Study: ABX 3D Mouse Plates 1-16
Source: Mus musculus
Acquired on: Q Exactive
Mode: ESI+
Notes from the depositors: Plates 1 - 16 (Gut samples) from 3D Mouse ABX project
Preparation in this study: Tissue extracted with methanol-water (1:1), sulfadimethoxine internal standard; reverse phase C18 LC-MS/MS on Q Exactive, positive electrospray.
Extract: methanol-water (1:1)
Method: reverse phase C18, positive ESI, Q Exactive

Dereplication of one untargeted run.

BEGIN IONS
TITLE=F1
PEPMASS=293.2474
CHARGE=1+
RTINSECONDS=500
81.0702 100 C6H9+
95.0857 89 C7H11+
109.1011 69 C8H13+
67.0547 60 C5H7+
123.1170 35 C9H15+
293.2473 24 C19H33O2+ (precursor)
121.1011 11 C9H13+
135.1163 8 C10H15+
93.0701 8 C7H9+
137.1334 7 C10H17+
END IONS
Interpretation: Composition C19H33O2+; not identified further.

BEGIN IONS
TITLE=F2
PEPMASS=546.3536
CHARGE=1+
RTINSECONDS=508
104.1072 100 C5H14NO+
487.2807 34 C23H45NaO7P+
86.0968 31 C5H12N+
146.9819 23 C2H5NaO4P+
341.3070 7
542.7401 7
522.3890 6
465.3684 6
511.1667 6
350.2614 5
END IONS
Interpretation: C26H54NO7P, seen as [M+Na]+: LPC 18:0.

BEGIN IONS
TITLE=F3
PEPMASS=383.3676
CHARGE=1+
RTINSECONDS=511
383.3673 100 C28H47+ (precursor)
147.1170 83 C11H15+
161.1327 70 C12H17+
109.1015 56 C8H13+
95.0856 55 C7H11+
135.1171 48 C10H15+
81.0703 39 C6H9+
83.0859 34 C6H11+
133.1012 29 C10H13+
107.0857 25 C8H11+
END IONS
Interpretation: Composition C28H47+; not identified further.

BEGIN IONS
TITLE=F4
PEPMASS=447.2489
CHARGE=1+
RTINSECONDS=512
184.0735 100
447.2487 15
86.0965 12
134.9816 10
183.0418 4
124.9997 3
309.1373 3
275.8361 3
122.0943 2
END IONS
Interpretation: Not annotated.

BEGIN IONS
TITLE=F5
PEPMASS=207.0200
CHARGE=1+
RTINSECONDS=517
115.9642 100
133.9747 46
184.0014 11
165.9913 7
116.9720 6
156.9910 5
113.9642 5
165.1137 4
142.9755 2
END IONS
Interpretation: Unassigned.

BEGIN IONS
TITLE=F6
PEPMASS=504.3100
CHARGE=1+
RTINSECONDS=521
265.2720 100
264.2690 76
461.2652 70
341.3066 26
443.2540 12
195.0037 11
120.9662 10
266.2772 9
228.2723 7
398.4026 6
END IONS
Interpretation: Unassigned.

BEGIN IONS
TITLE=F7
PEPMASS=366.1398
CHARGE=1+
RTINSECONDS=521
186.0763 100 C8H12NO4+
144.0658 80 C6H10NO3+
138.0551 80 C7H8NO2+
126.0553 51 C6H8NO2+
204.0865 49 C8H14NO5+
60.0449 26 C2H6NO+
168.0663 23 C8H10NO3+
98.0603 14 C5H8NO+
366.1405 7 C14H24NO10+ (precursor)
127.0391 7 C6H7O3+
END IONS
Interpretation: Composition C14H24NO10+; not identified further. Likely class: Organooxygen compounds.

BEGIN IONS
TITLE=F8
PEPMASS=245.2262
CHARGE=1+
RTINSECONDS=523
245.2267 100 C18H29+ (precursor)
133.1015 24 C10H13+
147.1168 23 C11H15+
121.1012 21 C9H13+
161.1331 19 C12H17+
175.1475 18 C13H19+
95.0857 18 C7H11+
81.0702 15 C6H9+
105.0702 15 C8H9+
235.8966 15
END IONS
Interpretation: Composition C18H29+; not identified further.

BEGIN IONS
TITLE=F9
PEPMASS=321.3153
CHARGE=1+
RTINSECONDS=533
81.0701 100 C6H9+
95.0858 75 C7H11+
184.8889 68
321.3159 64 C22H41O+ (precursor)
83.0859 54 C6H11+
69.0703 49 C5H9+
109.1012 49 C8H13+
97.1013 48 C7H13+
67.0546 39 C5H7+
303.3043 30 C22H39+
END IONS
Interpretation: Composition C22H41O+; not identified further.

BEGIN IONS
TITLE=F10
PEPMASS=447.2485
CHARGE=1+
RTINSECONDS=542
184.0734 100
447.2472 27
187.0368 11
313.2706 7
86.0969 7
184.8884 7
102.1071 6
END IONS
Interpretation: Not annotated.

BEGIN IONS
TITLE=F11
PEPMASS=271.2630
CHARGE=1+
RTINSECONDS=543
271.2637 100 C17H35O2+ (precursor)
57.0704 47 C4H9+
71.0860 37 C5H11+
103.0756 27 C5H11O2+
83.0858 26 C6H11+
117.0914 17 C6H13O2+
69.0702 11 C5H9+
85.1014 10 C6H13+
55.0546 9 C4H7+
97.1013 5 C7H13+
END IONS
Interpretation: Ion C17H35O2+, likely [M+H]+ of C17H34O2; structure open.

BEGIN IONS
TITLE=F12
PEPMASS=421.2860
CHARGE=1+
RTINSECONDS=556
251.0818 100 C15H11N2O2+
421.2849 54 C27H37N2O2+ (precursor)
350.1981 24 C22H26N2O2+•
321.1600 18 C20H21N2O2+
309.1609 16 C19H21N2O2+
308.1514 14 C19H20N2O2+•
252.0862 6
291.1491 5 C19H19N2O+
183.0422 4
351.2031 4
END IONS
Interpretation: Ion C27H37N2O2+, likely [M+H]+ of C27H36N2O2; structure open.
Candidates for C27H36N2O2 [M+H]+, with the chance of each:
1-(2-ethylhexylamino)-4-(pentylamino)anthracene-9,10-dione, CCCCCNc1ccc(NCC(CC)CCCC)c2c1C(=O)c1ccccc1C2=O (10%)
CCCCCCCCNc1ccc(NCCCCC)c2c1C(=O)c1ccccc1C2=O (in silico) (9%)
CCCCC(CC)CNc1ccc(NCCC(C)C)c2c1C(=O)c1ccccc1C2=O (9%)
other (72%)

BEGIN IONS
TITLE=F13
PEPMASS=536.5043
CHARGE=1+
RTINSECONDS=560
264.2690 100 C18H34N+
252.2694 22 C17H34N+
282.2793 11 C18H36NO+
265.2725 7
56.0500 5 C3H6N+
95.0855 5 C7H11+
82.0654 4 C5H8N+
81.0702 2
67.0546 2
END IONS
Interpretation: Level 3: Cer 18:1;O2/16:1 | C34H65NO3 | [M+H]+.

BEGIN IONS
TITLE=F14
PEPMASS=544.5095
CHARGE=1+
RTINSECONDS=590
264.2689 100 C18H34N+
262.2532 27 C18H32N+
282.2787 12 C18H36NO+
82.0652 9 C5H8N+
252.2694 8 C17H34N+
265.2720 8
95.0856 5 C7H11+
56.0500 3
81.0704 3
93.0703 2
END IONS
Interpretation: [M+H-H2O]+ of Cer 18:1;O2/18:2, C36H67NO3 (rule-based lipid annotation).

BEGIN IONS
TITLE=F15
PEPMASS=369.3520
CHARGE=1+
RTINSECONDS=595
369.3534 100 C27H45+ (precursor)
147.1170 93 C11H15+
135.1174 63 C10H15+
95.0857 58 C7H11+
109.1015 55 C8H13+
161.1331 46 C12H17+
81.0701 36 C6H9+
119.0857 30 C9H11+
105.0702 28 C8H9+
123.1171 16 C9H15+
END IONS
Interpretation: Composition C27H45+; not identified further.

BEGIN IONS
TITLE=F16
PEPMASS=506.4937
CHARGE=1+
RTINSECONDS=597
250.2534 100 C17H32N+
264.2697 15 C18H34N+
238.2527 12 C16H32N+
268.2642 11 C17H34NO+
82.0654 7 C5H8N+
251.2565 4
242.1944 2
END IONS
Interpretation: Ion C33H64NO2+, likely [M+H-H2O]+ of C33H65NO3; structure open.

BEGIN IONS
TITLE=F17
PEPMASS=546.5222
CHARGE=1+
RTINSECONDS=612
264.2688 100 C18H34N+
282.2796 15 C18H36NO+
265.2724 15
252.2686 6 C17H34N+
82.0652 4 C5H8N+
348.2100 4
527.5659 4
58.9132 3
END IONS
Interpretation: ceramide; Cer 18:1;O2/18:1; C36H69NO3; [M+H-H2O]+.

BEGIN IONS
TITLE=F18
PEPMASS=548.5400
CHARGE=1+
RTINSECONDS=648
264.2688 100 C18H34N+
282.2796 14 C18H36NO+
252.2686 12 C17H34N+
265.2725 6
82.0657 5 C5H8N+
548.5413 2 C36H70NO2+ (precursor)
END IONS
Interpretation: [M+H-H2O]+ of Cer 18:1;O2/18:0, C36H71NO3 (rule-based lipid annotation).

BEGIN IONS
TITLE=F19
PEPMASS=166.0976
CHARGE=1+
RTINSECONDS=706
124.0871 100 C6H10N3+
166.0975 53 C8H12N3O+ (precursor)
125.0823 51
148.0870 31 C8H10N3+
83.0606 27 C4H7N2+
149.0822 12
115.9643 11
125.0713 11 C6H9N2O+
59.0608 6 C2H7N2+
123.0918 6 C7H11N2+
END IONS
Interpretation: Ion C8H12N3O+, likely [M+H]+ of C8H11N3O; structure open.

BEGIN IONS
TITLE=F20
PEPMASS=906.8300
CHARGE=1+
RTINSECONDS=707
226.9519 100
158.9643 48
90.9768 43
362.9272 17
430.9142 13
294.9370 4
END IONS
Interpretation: No confident match or formula.
